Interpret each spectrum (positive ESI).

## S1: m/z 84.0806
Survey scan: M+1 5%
• 42.0337,0.01 C2H4N+ (loss of C3H6)
• 55.0541,0.03 C4H7+ (loss of CH3N)
• 56.0494,0.21 C3H6N+ (loss of C2H4)
• 67.0542,0.01 C5H7+ (loss of NH3)
• 69.0570,0.02
• 84.0807,1.00 C5H10N+ precursor
-> Ion formula C5H10N+; adduct and structure open. Possibly formed in the source. Confidence 1.00. Observed at 14.8 min. Energy setting: 50.

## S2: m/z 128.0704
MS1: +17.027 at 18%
• 55.0541,0.28 C4H7+ (loss of C2H3NO2)
• 70.0649,0.24 C4H8N+ (loss of C2H2O2)
• 82.0650,1.00 C5H8N+ (loss of CH2O2)
• 86.0602,0.10 C4H8NO+ (loss of C2H2O)
• 100.0758,0.16 C5H10NO+ (loss of CO)
• 128.0705,0.33 C6H10NO2+ precursor
-> Likely formula C6H9NO2 ([M+H]+, ion C6H10NO2+). Confidence 0.90. Observed at 14.8 min. Energy setting: 50.
Structure candidates for C6H9NO2 [M+H]+, most likely first: 4-Methylene-proline, C=C1CNC(C(=O)O)C1, p=0.15; 2,3,4,5-tetrahydropyridine-2-carboxylic acid, O=C(O)C1CCCC=N1, p=0.06; other, p=0.79

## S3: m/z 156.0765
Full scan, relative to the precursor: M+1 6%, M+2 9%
• 82.0524,0.04
• 83.0604,0.12 C4H7N2+ (loss of C2H3NO2)
• 93.0449,0.09 C5H5N2+ (loss of CH5NO2)
• 95.0602,0.06 C5H7N2+ (loss of CH3NO2)
• 110.0712,1.00 C5H8N3+ histidine immonium
• 156.0771,0.08 C6H10N3O2+ precursor
-> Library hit: histidine; C6H9N3O2; [M+H]+; c1ncc(CC(N)C(=O)O)[nH]1. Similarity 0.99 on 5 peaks. Observed at 14.8 min. Energy setting: 50.

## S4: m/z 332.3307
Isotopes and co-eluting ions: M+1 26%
• 58.0651,0.35 C3H8N+
• 74.0994,0.02
• 84.0808,0.10 C5H10N+
• 91.0542,1.00 C7H7+
• 153.8828,0.02
• 240.2680,0.21 C16H34N+ (loss of C7H8)
• 298.2402,0.02
• 332.3315,0.36 C23H42N+ precursor
-> Ion formula C23H42N+; adduct and structure open. Class: Benzene and substituted derivatives. Confidence 1.00. Observed at 14.8 min. Energy setting: 50.

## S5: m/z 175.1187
• 60.0556,0.28
• 70.0650,1.00 C4H8N+ (loss of C2H7N3O2)
• 72.0808,0.15 C4H10N+ (loss of C2H5N3O2)
• 84.0807,0.25
• 112.0758,0.30
• 112.0846,0.06
• 116.0707,0.14 C5H10NO2+ (loss of CH5N3)
• 130.0985,0.07
• 158.0922,0.05 C6H12N3O2+ (loss of NH3)
• 175.1192,0.10 C6H15N4O2+ precursor
-> Formula C6H14N4O2, ion [M+H]+. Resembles Arginine (C(CCNC(=N)N)C(N)C(=O)O) but not peak for peak; possibly an isomer. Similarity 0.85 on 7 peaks. Observed at 14.8 min. Energy setting: 50.

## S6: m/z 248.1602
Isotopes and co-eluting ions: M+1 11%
• 55.0545,0.06 C4H7+ (loss of C6H15N3O4)
• 56.0495,0.09 C3H6N+ (loss of C7H16N2O4)
• 68.0641,0.06
• 72.0810,0.13 C4H10N+ (loss of C6H12N2O4)
• 74.0600,0.06 C3H8NO+ (loss of C7H14N2O3)
• 84.0807,1.00 C5H10N+ (loss of C5H12N2O4)
• 85.0779,0.08
• 85.0839,0.49
• 110.0713,0.07 C5H8N3+ (loss of C5H14O4)
• 130.1066,0.06
-> Likely formula C10H21N3O4 ([M+H]+, ion C10H22N3O4+). Confidence 0.94. Observed at 14.8 min. Energy setting: 50.
Structure candidates for C10H21N3O4 [M+H]+, most likely first: Thr-Lys, CC(O)C(N)C(=O)NC(CCCCN)C(=O)O, p=0.52; Lysyl threonine, CC(O)C(NC(=O)C(N)CCCCN)C(=O)O, p=0.03; other, p=0.45

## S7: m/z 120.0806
• 56.0494,0.38 C3H6N+ (loss of C5H4)
• 57.0334,0.04
• 74.0599,0.37
• 77.0384,0.03 C6H5+ (loss of C2H5N)
• 84.0442,0.02
• 91.0541,0.05 C7H7+ (loss of CH3N)
• 93.0697,0.09 C7H9+ (loss of HCN)
• 102.0546,0.08
• 103.0541,0.50 C8H7+ (loss of NH3)
• 120.0807,1.00 C8H10N+ precursor
-> Ion formula C8H10N+; adduct and structure open. Possibly formed in the source. Confidence 1.00. Observed at 14.8 min. Energy setting: 50.

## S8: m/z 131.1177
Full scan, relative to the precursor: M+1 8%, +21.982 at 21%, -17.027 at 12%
• 46.0287,0.23 CH4NO+ (loss of C5H11N)
• 58.0287,0.23 C2H4NO+ (loss of C4H11N)
• 69.0697,0.55 C5H9+ (loss of CH6N2O)
• 72.0809,0.29 C4H10N+ (loss of C2H5NO)
• 84.0809,0.22 C5H10N+ (loss of CH5NO)
• 85.0839,0.84
• 86.0963,1.00 C5H12N+ (loss of CH3NO)
• 103.0543,0.25
• 114.0916,0.32 C6H12NO+ (loss of NH3)
• 131.1179,0.20 C6H15N2O+ precursor
-> Likely formula C6H14N2O ([M+H]+, ion C6H15N2O+). Class: Carboxylic acids and derivatives. Confidence 0.96. Observed at 14.8 min. Energy setting: 50.
Structure candidates for C6H14N2O [M+H]+, most likely first: N-(5-aminopentyl)formamide, NCCCCCNC=O, p=0.45; other, p=0.55

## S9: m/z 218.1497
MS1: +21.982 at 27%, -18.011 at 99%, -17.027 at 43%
• 72.0808,0.06 C4H10N+ (loss of C5H10N2O3)
• 84.0806,1.00 C5H10N+ (loss of C4H10N2O3)
• 85.0837,0.19
• 89.9775,0.04
• 97.8646,0.03
• 129.1026,0.06 C6H13N2O+ (loss of C3H7NO2)
• 129.9500,0.04
• 130.0858,0.08 C6H12NO2+ (loss of C3H8N2O)
• 147.1134,0.05 C6H15N2O2+ (loss of C3H5NO)
-> Ion formula C9H20N3O3+; adduct and structure open. Confidence 0.99. Observed at 14.9 min. Energy setting: 50.

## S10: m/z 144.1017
• 42.0338,0.05 C2H4N+ (loss of C5H10O2)
• 49.0100,0.04
• 55.0542,0.06 C4H7+ (loss of C3H7NO2)
• 56.0495,0.05 C3H6N+ (loss of C4H8O2)
• 68.9858,0.04
• 70.0650,0.21 C4H8N+ (loss of C3H6O2)
• 85.0650,0.05 C5H9O+ (loss of C2H5NO)
• 98.0601,0.30 C5H8NO+ (loss of C2H6O)
• 98.0962,1.00 C6H12N+ (loss of CH2O2)
• 144.1019,0.28 C7H14NO2+ precursor
-> Ion formula C7H14NO2+; adduct and structure open. Confidence 1.00. Observed at 14.9 min. Energy setting: 50.

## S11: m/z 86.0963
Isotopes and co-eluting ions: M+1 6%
• 41.0385,0.17 C3H5+ (loss of C2H7N)
• 42.0337,0.03 C2H4N+ (loss of C3H8)
• 43.0541,0.17 C3H7+ (loss of C2H5N)
• 44.0494,0.57 C2H6N+ (loss of C3H6)
• 56.0492,0.01
• 57.0571,0.03
• 58.0650,0.02
• 69.0333,0.03
• 69.0697,0.20 C5H9+ (loss of NH3)
• 86.0963,1.00 C5H12N+ precursor
-> Ion formula C5H12N+; adduct and structure open. Possibly formed in the source. Confidence 1.00. Observed at 14.9 min. Energy setting: 50.

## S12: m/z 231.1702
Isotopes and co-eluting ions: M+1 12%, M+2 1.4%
• 55.0541,0.14 C4H7+ (loss of C7H16N2O3)
• 69.0696,0.07
• 70.0649,0.02 C4H8N+ (loss of C7H15NO3)
• 71.0565,0.01
• 72.0807,1.00 C4H10N+ (loss of C7H13NO3)
• 84.0808,0.03 C5H10N+ (loss of C6H13NO3)
• 86.0963,0.86 C5H12N+ (loss of C6H11NO3)
• 118.0868,0.01
• 132.1022,0.02 C6H14NO2+ (loss of C5H9NO)
• 222.0691,0.01
-> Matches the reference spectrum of ValylIsoleucine. Formula C11H22N2O3, ion [M+H]+, structure CCC(C)C(NC(=O)C(N)C(C)C)C(=O)O. Stereochemistry is not determined. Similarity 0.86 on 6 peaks. Observed at 14.9 min. Energy setting: 50.

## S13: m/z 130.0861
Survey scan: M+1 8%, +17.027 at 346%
• 56.0494,0.04
• 70.0651,0.03
• 84.0443,0.12 C4H6NO+ (loss of C2H6O)
• 84.0807,1.00 C5H10N+ (loss of CH2O2)
• 85.0840,0.01
• 130.0862,0.23 C6H12NO2+ precursor
-> Ion formula C6H12NO2+; adduct and structure open. Possibly formed in the source. Confidence 1.00. Observed at 14.9 min. Energy setting: 50.

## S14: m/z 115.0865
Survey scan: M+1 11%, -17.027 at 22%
• 63.9075,0.01
• 70.0650,1.00 C4H8N+ (loss of CH3NO)
• 74.9590,0.01
• 97.0757,0.03
• 115.0861,0.13 C5H11N2O+ precursor
-> Likely formula C5H10N2O ([M+H]+, ion C5H11N2O+). Confidence 0.92. Observed at 14.9 min. Energy setting: 50.
Structure candidates, most likely first: 3-aminopiperidin-2-one, NC1CCCNC1=O as [M+H]+, p=0.12; Ornithine, NCCCC(N)C(=O)O as [M+H-H2O]+, p=0.12; prolinamide, NC(=O)C1CCCN1 as [M+H]+, p=0.11; other, p=0.65

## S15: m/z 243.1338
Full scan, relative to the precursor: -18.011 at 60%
• 70.0651,0.30 C4H8N+ (loss of C7H11NO4)
• 84.0444,0.16 C4H6NO+ (loss of C7H13NO3)
• 84.0806,0.46 C5H10N+ (loss of C6H9NO4)
• 86.0966,0.12 C5H12N+ (loss of C6H7NO4)
• 91.0371,0.07
• 98.0598,0.42 C5H8NO+ (loss of C6H11NO3)
• 98.0962,1.00 C6H12N+ (loss of C5H7NO4)
• 126.0553,0.11 C6H8NO2+ (loss of C5H11NO2)
• 197.0634,0.08
-> Ion formula C11H19N2O4+; adduct and structure open. Confidence 0.99. Observed at 14.9 min. Energy setting: 50.

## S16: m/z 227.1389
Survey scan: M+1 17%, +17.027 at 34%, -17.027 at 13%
• 58.0651,0.53 C3H8N+ (loss of C8H11NO3)
• 68.0494,0.53 C4H6N+ (loss of C7H13NO3)
• 69.0701,0.37 C5H9+ (loss of C6H10N2O3)
• 70.0650,1.00 C4H8N+ (loss of C7H11NO3)
• 72.0811,0.39 C4H10N+ (loss of C7H9NO3)
• 82.0653,0.70 C5H8N+ (loss of C6H11NO3)
• 86.0966,0.63 C5H12N+ (loss of C6H7NO3)
• 113.0709,0.32 C5H9N2O+ (loss of C6H10O2)
• 153.1385,0.70 C9H17N2+ (loss of C2H2O3)
• 181.1334,0.74 C10H17N2O+ (loss of CH2O2)
-> Likely formula C11H18N2O3 ([M+H]+, ion C11H19N2O3+). Confidence 0.97. Observed at 14.9 min. Energy setting: 50.
Structure candidates for C11H18N2O3 [M+H]+, most likely first: cyclo(L-Leu-L-4-Hyp), CC(C)CC1NC(=O)C2CC(O)CN2C1=O, p=0.12; CC(C)CC1NC(=O)C2C(O)CCN2C1=O, p=0.10; CCC(C)C1NC(=O)C2C(O)CCN2C1=O, p=0.07; CCC(C)C1NC(=O)C2CCC(O)N2C1=O, p=0.04; Staphyloamide A, CCC(C)C1NC(=O)C2(O)CCCN2C1=O, p=0.04; other, p=0.63

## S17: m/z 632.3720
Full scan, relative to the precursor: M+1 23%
• 70.0652,1.00 C4H8N+
• 74.0600,0.37 C3H8NO+
• 84.0809,0.46 C5H10N+
• 86.0965,0.39 C5H12N+
• 112.0868,0.30 C5H10N3+
• 115.0869,0.24 C5H11N2O+
• 241.1303,0.31 C12H19NO4+•
• 486.2703,0.68
• 504.2830,0.25
• 632.3776,0.27 C26H50N9O9+ precursor
-> Likely formula C26H49N9O9 ([M+H]+, ion C26H50N9O9+). Confidence 0.97. Observed at 14.9 min. Energy setting: 50.

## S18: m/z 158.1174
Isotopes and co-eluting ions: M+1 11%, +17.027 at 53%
• 43.9404,0.06
• 56.0495,0.20 C3H6N+ (loss of C5H10O2)
• 69.0697,0.07 C5H9+ (loss of C3H7NO2)
• 70.0651,0.14 C4H8N+ (loss of C4H8O2)
• 112.0762,0.11 C6H10NO+ (loss of C2H6O)
• 112.1119,1.00 C7H14N+ (loss of CH2O2)
• 133.9471,0.06
• 158.1176,0.34 C8H16NO2+ precursor
-> Likely formula C8H15NO2 ([M+H]+, ion C8H16NO2+). Confidence 0.83. Observed at 14.9 min. Energy setting: 50.
Structure candidates for C8H15NO2 [M+H]+, most likely first: 2-(ethenylamino)-4-methylpentanoic acid, C=CNC(CC(C)C)C(=O)O, p=0.18; 2-methyl-4-(2-methylpropyl)-1,3-oxazolidin-5-one, CC(C)CC1NC(C)OC1=O, p=0.09; 2-(pentylideneamino)propanoic acid, CCCCC=NC(C)C(=O)O, p=0.06; C=CNC(C(=O)O)C(C)CC (in silico), p=0.05; other, p=0.62

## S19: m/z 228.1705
• 70.0651,0.54 C4H8N+ (loss of C7H14N2O2)
• 72.0808,0.42 C4H10N+ (loss of C7H12N2O2)
• 76.0891,0.19
• 82.0653,0.27 C5H8N+ (loss of C6H14N2O2)
• 84.0806,0.86 C5H10N+ (loss of C6H12N2O2)
• 99.0914,0.31 C5H11N2+ (loss of C6H11NO2)
• 127.0868,0.50 C6H11N2O+ (loss of C5H11NO)
• 183.1494,0.36 C10H19N2O+ (loss of CH3NO)
• 211.1445,1.00 C11H19N2O2+ (loss of NH3)
• 228.1698,0.28 C11H22N3O2+ precursor
-> Ion formula C11H22N3O2+; adduct and structure open. Confidence 0.97. Observed at 14.9 min. Energy setting: 50.

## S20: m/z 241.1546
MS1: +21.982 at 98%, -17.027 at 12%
• 70.0651,0.40 C4H8N+ (loss of C8H13NO3)
• 72.0807,1.00 C4H10N+ (loss of C8H11NO3)
• 77.0853,0.12
• 82.0651,0.29 C5H8N+ (loss of C7H13NO3)
• 84.0809,0.14 C5H10N+ (loss of C7H11NO3)
• 86.0965,0.33 C5H12N+ (loss of C7H9NO3)
• 104.1148,0.11
• 195.1495,0.23 C11H19N2O+ (loss of CH2O2)
• 241.1557,0.18 C12H21N2O3+ precursor
-> Ion formula C12H21N2O3+; adduct and structure open. Confidence 1.00. Observed at 14.9 min. Energy setting: 50.

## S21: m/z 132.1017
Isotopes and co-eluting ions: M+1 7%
• 41.0385,0.03 C3H5+ (loss of C3H9NO2)
• 43.0541,0.03 C3H7+ (loss of C3H7NO2)
• 44.0493,0.12 C2H6N+ (loss of C4H8O2)
• 56.0494,0.03
• 57.0334,0.08
• 58.0286,0.03
• 69.0698,0.06 C5H9+ (loss of CH5NO2)
• 86.0598,0.03
• 86.0963,1.00 C5H12N+ (loss of CH2O2)
• 132.1019,0.04 C6H14NO2+ precursor
-> C6H13NO2, [M+H]+: Leucine or an isomer (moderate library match). C(=O)(O)C(N)CC(C)C The isomer Norleucine (CCCCC(N)C(=O)O) fits about as well. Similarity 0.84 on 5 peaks. Observed at 14.9 min. Energy setting: 50.

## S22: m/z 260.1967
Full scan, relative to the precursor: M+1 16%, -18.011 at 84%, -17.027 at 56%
• 56.0495,0.04 C3H6N+
• 70.0366,0.02
• 84.0806,1.00 C5H10N+ (loss of C7H16N2O3)
• 86.0963,0.16 C5H12N+ (loss of C7H14N2O3)
• 129.1023,0.07 C6H13N2O+ (loss of C6H13NO2)
• 130.0863,0.10 C6H12NO2+ (loss of C6H14N2O)
• 147.1126,0.06 C6H15N2O2+ (loss of C6H11NO)
-> H-Lys-Leu-OH, C12H25N3O3, [M+H]+, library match (level 2). SMILES C(N)(CCCCN)C(=O)NC(CC(C)C)C(=O)O The spectrum does not separate it from Lysyl-Isoleucine (CCC(C)C(NC(=O)C(N)CCCCN)C(=O)O). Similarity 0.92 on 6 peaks. Observed at 14.9 min. Energy setting: 50.

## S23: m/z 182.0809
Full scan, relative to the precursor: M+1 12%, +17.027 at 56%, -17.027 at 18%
• 91.0541,0.52 C7H7+ benzyl/tropylium
• 95.0258,0.20
• 95.0491,0.35 C6H7O+ (loss of C3H5NO2)
• 109.0761,0.17
• 119.0495,0.50 C8H7O+ (loss of CH5NO2)
• 123.0441,0.53 C7H7O2+ (loss of C2H5NO)
• 136.0754,1.00 C8H10NO+ tyrosine immonium
• 147.0445,0.17 C9H7O2+ (loss of H2O + NH3)
• 165.0547,0.16 C9H9O3+ (loss of NH3)
• 165.8811,0.18
-> C9H11NO3, seen as [M+H]+; assigned to Tyrosine, NC(Cc1ccc(O)cc1)C(=O)O. Confidence 0.91. Observed at 14.9 min. Energy setting: 50.
Structure candidates for C9H11NO3 [M+H]+, most likely first: Tyrosine, NC(Cc1ccc(O)cc1)C(=O)O, p=0.91; other, p=0.09

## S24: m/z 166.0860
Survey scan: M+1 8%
• 79.0541,0.02 C6H7+ (loss of C3H5NO2)
• 91.0543,0.01 C7H7+ (loss of C2H5NO2)
• 93.0697,0.04 C7H9+ (loss of C2H3NO2)
• 103.0541,0.15 C8H7+ (loss of CH5NO2)
• 107.0491,0.03 C7H7O+ (loss of C2H5NO)
• 120.0807,1.00 C8H10N+ (loss of CH2O2)
• 131.0496,0.02 C9H7O+ (loss of H2O + NH3)
• 166.0867,0.01 C9H12NO2+ precursor
-> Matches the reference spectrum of Phenylalanine. Formula C9H11NO2, ion [M+H]+, structure c1ccc(CC(N)C(=O)O)cc1. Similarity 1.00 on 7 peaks. Observed at 14.9 min. Energy setting: 50.

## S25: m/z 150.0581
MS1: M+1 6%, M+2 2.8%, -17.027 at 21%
• 45.9782,0.02
• 56.0494,1.00 C3H6N+ (loss of C2H6O2S)
• 61.0106,0.66 C2H5S+ (loss of C3H7NO2)
• 74.0236,0.08 C2H4NO2+ (loss of C3H8S)
• 74.0600,0.04 C3H8NO+ (loss of C2H4OS)
• 84.0448,0.02 C4H6NO+ (loss of CH6OS)
• 87.0262,0.10 C4H7S+ (loss of CH5NO2)
• 102.0546,0.13 C4H8NO2+ (loss of CH4S)
• 104.0527,0.36 C4H10NS+ (loss of CH2O2)
• 133.0317,0.19 C5H9O2S+ (loss of NH3)
-> Putatively Methionine (C5H11NO2S, [M+H]+): CSCCC(N)C(=O)O. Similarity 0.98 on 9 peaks. Observed at 14.9 min. Energy setting: 50.

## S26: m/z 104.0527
• 43.0178,0.03
• 45.0333,0.03
• 56.0494,1.00 C3H6N+ (loss of CH4S)
• 57.0335,0.05
• 58.0651,0.14 C3H8N+ (loss of CH2S)
• 61.0106,0.52 C2H5S+ (loss of C2H5N)
• 69.0335,0.05
• 74.0600,0.05
• 86.0601,0.06
• 87.0442,0.12
-> Ion formula C4H10NS+; adduct and structure open. Possibly formed in the source. Confidence 1.00. Observed at 14.9 min. Energy setting: 50.

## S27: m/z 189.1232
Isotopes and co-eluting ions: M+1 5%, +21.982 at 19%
• 44.0493,0.46 C2H6N+ (loss of C6H11NO3)
• 69.0698,0.15 C5H9+ (loss of C3H8N2O3)
• 72.0807,0.90 C4H10N+ (loss of C4H7NO3)
• 80.9812,0.09
• 86.0963,1.00 C5H12N+ (loss of C3H5NO3)
• 120.0808,0.16
-> Likely formula C8H16N2O3 ([M+H]+, ion C8H17N2O3+). Class: Carboxylic acids and derivatives. Confidence 0.94. Observed at 14.9 min. Energy setting: 50.

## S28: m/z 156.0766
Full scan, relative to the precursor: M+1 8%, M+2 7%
• 60.0565,0.03
• 63.0171,0.03
• 68.0492,0.03 C4H6N+ (loss of C2H4N2O2)
• 82.0524,0.04
• 83.0603,0.16 C4H7N2+ (loss of C2H3NO2)
• 93.0450,0.09 C5H5N2+ (loss of CH5NO2)
• 95.0605,0.08 C5H7N2+ (loss of CH3NO2)
• 110.0712,1.00 C5H8N3+ histidine immonium
• 110.0962,0.03
• 156.0770,0.09 C6H10N3O2+ precursor
-> Level 2: histidine | C6H9N3O2 | [M+H]+ | NC(Cc1cnc[nH]1)C(=O)O. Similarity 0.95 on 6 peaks. Observed at 14.9 min. Energy setting: 50.

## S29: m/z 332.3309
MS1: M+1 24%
• 58.0650,0.32 C3H8N+
• 84.0808,0.08 C5H10N+
• 91.0541,1.00 C7H7+
• 95.9024,0.02
• 129.1023,0.08
• 190.0020,0.02
• 240.2682,0.23 C16H34N+ (loss of C7H8)
• 256.2415,0.02
• 332.3309,0.38 C23H42N+ precursor
-> Ion formula C23H42N+; adduct and structure open. Class: Benzene and substituted derivatives. Confidence 1.00. Observed at 14.9 min. Energy setting: 50.

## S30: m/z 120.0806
• 56.0494,0.31 C3H6N+ (loss of C5H4)
• 57.0335,0.03
• 74.0599,0.37
• 77.0385,0.02 C6H5+ (loss of C2H5N)
• 84.0441,0.03
• 91.0545,0.05 C7H7+ (loss of CH3N)
• 93.0697,0.09 C7H9+ (loss of HCN)
• 102.0548,0.07
• 103.0541,0.47 C8H7+ (loss of NH3)
• 120.0806,1.00 C8H10N+ precursor
-> Ion formula C8H10N+; adduct and structure open. Possibly formed in the source. Confidence 1.00. Observed at 14.9 min. Energy setting: 50.

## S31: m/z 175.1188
• 47.0184,0.05
• 60.0555,0.33
• 67.0540,0.05
• 70.0650,1.00 C4H8N+ (loss of C2H7N3O2)
• 72.0808,0.15 C4H10N+ (loss of C2H5N3O2)
• 84.0807,0.33
• 112.0760,0.23
• 116.0708,0.12 C5H10NO2+ (loss of CH5N3)
• 130.0975,0.12 C5H12N3O+ (loss of CH3NO)
• 175.1194,0.11 C6H15N4O2+ precursor
-> Tentative: Arginine (C6H14N4O2, [M+H]+), O=C(O)C(N)CCCNC(=N)N, or a close isomer. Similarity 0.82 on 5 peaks. Observed at 14.9 min. Energy setting: 50.

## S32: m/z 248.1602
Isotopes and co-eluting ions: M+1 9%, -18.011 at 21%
• 56.0493,0.06 C3H6N+ (loss of C7H16N2O4)
• 66.9037,0.06
• 74.0601,0.09 C3H8NO+ (loss of C7H14N2O3)
• 84.0806,1.00 C5H10N+ (loss of C5H12N2O4)
• 101.1074,0.05 C5H13N2+ (loss of C5H9NO4)
• 121.0152,0.05
• 129.1021,0.14 C6H13N2O+ (loss of C4H9NO3)
• 130.0865,0.07 C6H12NO2+ (loss of C4H10N2O2)
-> Likely formula C10H21N3O4 ([M+H]+, ion C10H22N3O4+). Confidence 0.98. Observed at 14.9 min. Energy setting: 50.
Structure candidates for C10H21N3O4 [M+H]+, most likely first: Lysyl threonine, CC(O)C(NC(=O)C(N)CCCCN)C(=O)O, p=0.31; Thr-Lys, CC(O)C(N)C(=O)NC(CCCCN)C(=O)O, p=0.05; other, p=0.64

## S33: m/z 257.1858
• 70.0651,0.33 C4H8N+ (loss of C9H17NO3)
• 84.0808,0.32 C5H10N+ (loss of C8H15NO3)
• 98.0600,0.51 C5H8NO+ (loss of C8H17NO2)
• 98.0963,1.00 C6H12N+ (loss of C7H13NO3)
• 110.0712,0.07
• 126.0549,0.09 C6H8NO2+ (loss of C7H17NO)
• 139.0870,0.06 C7H11N2O+ (loss of C6H14O2)
• 155.1187,0.04
• 223.1443,0.11 C12H19N2O2+ (loss of CH6O)
-> Ion formula C13H25N2O3+; adduct and structure open. Confidence 0.97. Observed at 14.9 min. Energy setting: 50.

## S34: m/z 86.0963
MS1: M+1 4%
• 41.0385,0.16 C3H5+ (loss of C2H7N)
• 42.0337,0.03 C2H4N+ (loss of C3H8)
• 43.0541,0.16 C3H7+ (loss of C2H5N)
• 44.0494,0.50 C2H6N+ (loss of C3H6)
• 57.0572,0.04
• 58.0650,0.02
• 68.0493,0.01
• 69.0334,0.03
• 69.0698,0.20 C5H9+ (loss of NH3)
• 86.0963,1.00 C5H12N+ precursor
-> Ion formula C5H12N+; adduct and structure open. Possibly formed in the source. Confidence 1.00. Observed at 14.9 min. Energy setting: 50.

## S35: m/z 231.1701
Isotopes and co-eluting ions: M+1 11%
• 55.0541,0.14 C4H7+ (loss of C7H16N2O3)
• 56.0493,0.01
• 69.0698,0.08
• 70.0652,0.03 C4H8N+ (loss of C7H15NO3)
• 72.0807,1.00 C4H10N+ (loss of C7H13NO3)
• 84.0807,0.02 C5H10N+ (loss of C6H13NO3)
• 86.0963,0.83 C5H12N+ (loss of C6H11NO3)
• 95.0608,0.01
• 118.0857,0.01
• 132.1024,0.02 C6H14NO2+ (loss of C5H9NO)
-> [M+H]+ of ValylIsoleucine (C11H22N2O3); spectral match. CCC(C)C(NC(=O)C(N)C(C)C)C(=O)O A positional isomer or stereoisomer could give the same spectrum. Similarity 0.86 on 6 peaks. Observed at 14.9 min. Energy setting: 50.

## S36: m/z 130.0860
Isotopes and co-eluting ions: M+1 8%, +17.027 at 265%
• 56.0493,0.04
• 70.0650,0.03
• 84.0443,0.12 C4H6NO+ (loss of C2H6O)
• 84.0807,1.00 C5H10N+ (loss of CH2O2)
• 130.0861,0.23 C6H12NO2+ precursor
-> Ion formula C6H12NO2+; adduct and structure open. Possibly formed in the source. Confidence 1.00. Observed at 14.9 min. Energy setting: 50.

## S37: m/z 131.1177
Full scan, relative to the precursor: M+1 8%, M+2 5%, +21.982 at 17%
• 46.0287,0.23 CH4NO+ (loss of C5H11N)
• 58.0288,0.19 C2H4NO+ (loss of C4H11N)
• 69.0698,0.47 C5H9+ (loss of CH6N2O)
• 72.0808,0.15 C4H10N+ (loss of C2H5NO)
• 84.0809,0.15 C5H10N+ (loss of CH5NO)
• 85.0839,0.74
• 86.0963,1.00 C5H12N+ (loss of CH3NO)
• 103.0544,0.16
• 114.0912,0.36 C6H12NO+ (loss of NH3)
• 131.1176,0.17 C6H15N2O+ precursor
-> Likely formula C6H14N2O ([M+H]+, ion C6H15N2O+). Confidence 0.96. Observed at 14.9 min. Energy setting: 50.
Structure candidates for C6H14N2O [M+H]+, most likely first: N-(5-aminopentyl)formamide, NCCCCCNC=O, p=0.45; other, p=0.55

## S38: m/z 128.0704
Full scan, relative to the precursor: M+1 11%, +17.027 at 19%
• 55.0541,0.29 C4H7+ (loss of C2H3NO2)
• 70.0649,0.14 C4H8N+ (loss of C2H2O2)
• 82.0649,1.00 C5H8N+ (loss of CH2O2)
• 86.0597,0.05 C4H8NO+ (loss of C2H2O)
• 100.0757,0.23 C5H10NO+ (loss of CO)
• 128.0706,0.39 C6H10NO2+ precursor
-> Ion formula C6H10NO2+; adduct and structure open. Confidence 1.00. Observed at 14.9 min. Energy setting: 50.

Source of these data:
Sample origin: Escherichia coli
Acquired on: Thermo Orbitrap Exploris 240
Time: 0 h
Dose: 4x MIC
Strain: clinical isolate
Material: culture supernatant
Title: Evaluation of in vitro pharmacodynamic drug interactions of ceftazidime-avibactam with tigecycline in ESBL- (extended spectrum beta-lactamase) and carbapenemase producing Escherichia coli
